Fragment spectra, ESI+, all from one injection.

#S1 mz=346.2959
81.0700 [100][C6H9+] 95.0856 [91][C7H11+] 67.0544 [79][C5H7+] 279.2322 [61][C18H31O2+ (loss of CH9NO2)] 109.1014 [56][C8H13+] 123.1171 [32][C9H15+] 173.1174 [29][C9H17O3+ (loss of C10H23NO)] 261.2217 [29][C18H29O+ (loss of CH11NO3)] 121.1013 [29][C9H13+] 93.0701 [28][C7H9+]
Assignment: C19H40NO4+; most likely C19H36O4 as [M+NH4]+. No structure assigned. RT = 481 s

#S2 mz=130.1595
130.1593 [100][C8H20N+ (precursor)] 88.1122 [56][C5H14N+ (loss of C3H6)] 74.0965 [12][C4H12N+ (loss of C4H8)] 57.0702 [9][C4H9+ (loss of C4H11N)] 86.0966 [2] 87.0042 [1] 84.0810 [1]
Assignment: The ion is C8H20N+. RT = 482 s

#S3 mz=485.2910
133.1014 [100][C10H13+] 91.0544 [28][C7H7+] 105.0700 [16][C8H9+] 313.2748 [5] 57.0702 [4] 149.0965 [4][C10H13O+] 147.0808 [3][C10H11O+] 81.0699 [2] 171.1024 [2] 111.0807 [2][C7H11O+]
Assignment: C29H40O6, [M+H]+: CCCc1ccc(C2OC(C(O)CO)C3OC(c4ccc(CCC)cc4)OC(CCC)C3O2)cc1 or an isomer (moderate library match). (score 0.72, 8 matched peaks). RT = 482 s

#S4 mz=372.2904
62.0603 [100][C2H8NO+] 91.0544 [53][C7H7+] 372.2894 [44][C24H38NO2+ (precursor)] 72.0444 [38][C3H6NO+] 79.0543 [38][C6H7+] 67.0544 [36][C5H7+] 105.0701 [36][C8H9+] 93.0700 [36][C7H9+] 119.0862 [29][C9H11+] 81.0699 [27][C6H9+]
Assignment: N-acylethanolamine; NAE 22:6; C24H37NO2; [M+H]+. RT = 483 s

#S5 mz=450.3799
95.0857 [100][C7H11+] 57.0338 [83][C3H5O+] 75.0441 [81][C3H7O2+] 81.0700 [71][C6H9+] 97.1014 [67][C7H13+] 109.1014 [53][C8H13+] 67.0544 [50][C5H7+] 83.0856 [43][C6H11+] 69.0700 [37][C5H9+] 111.1171 [32][C8H15+]
Assignment: C24H52NO6+; most likely C24H48O6 as [M+NH4]+. No structure assigned. RT = 483 s

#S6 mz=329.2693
81.0700 [100][C6H9+] 95.0858 [88][C7H11+] 279.2325 [74][C18H31O2+ (loss of CH6O2)] 67.0545 [73][C5H7+] 109.1014 [45][C8H13+] 93.0701 [28][C7H9+] 69.0701 [26][C5H9+] 123.1169 [25][C9H15+] 55.0546 [23][C4H7+] 121.1013 [23][C9H13+]
Assignment: C19H37O4+; most likely C19H36O4 as [M+H]+. No structure assigned. RT = 484 s

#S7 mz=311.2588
95.0857 [100][C7H11+] 81.0700 [97][C6H9+] 67.0545 [75][C5H7+] 109.1015 [45][C8H13+] 69.0701 [30][C5H9+] 279.2322 [26][C18H31O2+ (loss of CH4O)] 55.0546 [26][C4H7+] 121.1015 [24][C9H13+ (loss of C10H22O3)] 93.0700 [23][C7H9+] 123.1170 [21][C9H15+ (loss of C10H20O3)]
Assignment: The ion is C19H35O3+. Likely class: Fatty Acyls. RT = 484 s

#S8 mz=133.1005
91.0544 [100][C7H7+ (loss of C3H6)] 133.1014 [30][C10H13+ (precursor)] 105.0701 [21][C8H9+ (loss of C2H4)] 104.0623 [14][C8H8+•] 79.0543 [2]
Assignment: The ion is C10H13+. RT = 484 s

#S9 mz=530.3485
133.1014 [100][C10H13+] 149.0965 [23][C10H13O+] 189.1125 [22][C9H17O4+] 171.1018 [17][C9H15O3+] 91.0544 [17][C7H7+] 85.0649 [10][C5H9O+] 111.0807 [8][C7H11O+] 153.0912 [8][C9H13O2+] 127.0756 [8][C7H11O2+] 57.0702 [6][C4H9+]
Assignment: C31H48NO6+; most likely C31H44O6 as [M+NH4]+. No structure assigned. RT = 485 s

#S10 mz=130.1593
130.1593 [100][C8H20N+ (precursor)] 88.1123 [50][C5H14N+ (loss of C3H6)] 74.0966 [10][C4H12N+ (loss of C4H8)] 57.0703 [9][C4H9+ (loss of C4H11N)] 86.0966 [2][C5H12N+ (loss of C3H8)] 87.0041 [1] 84.0808 [1]
Assignment: The ion is C8H20N+. Likely class: Organonitrogen compounds. May be an in-source fragment. RT = 486 s

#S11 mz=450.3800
95.0856 [100][C7H11+] 81.0700 [70][C6H9+] 75.0443 [68][C3H7O2+] 57.0338 [64][C3H5O+] 97.1014 [60][C7H13+] 67.0545 [47][C5H7+] 83.0856 [42][C6H11+] 109.1014 [41][C8H13+] 121.0653 [39][C8H9O+] 69.0701 [35][C5H9+]
Assignment: C24H52NO6+; most likely C24H48O6 as [M+NH4]+. No structure assigned. Likely class: Fatty Acyls. RT = 487 s

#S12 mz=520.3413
104.1072 [100][C5H14NO+] 184.0737 [86][C5H15NO4P+] 86.0966 [47][C5H12N+] 520.3408 [32][C26H51NO7P+ (precursor)] 125.0001 [24][C2H6O4P+] 60.0811 [16][C3H10N+] 502.3304 [8][C26H49NO6P+ (loss of H2O)] 71.0731 [5] 81.0701 [4] 98.9843 [3]
Assignment: Lipid: LPC 18:2 (C26H50NO7P, [M+H]+). RT = 487 s

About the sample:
Sample origin: Mus musculus
Acquired on: Q Exactive
Sample: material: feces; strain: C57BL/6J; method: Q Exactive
Study: Hyperglycemic Gut Antibiotic Resilience
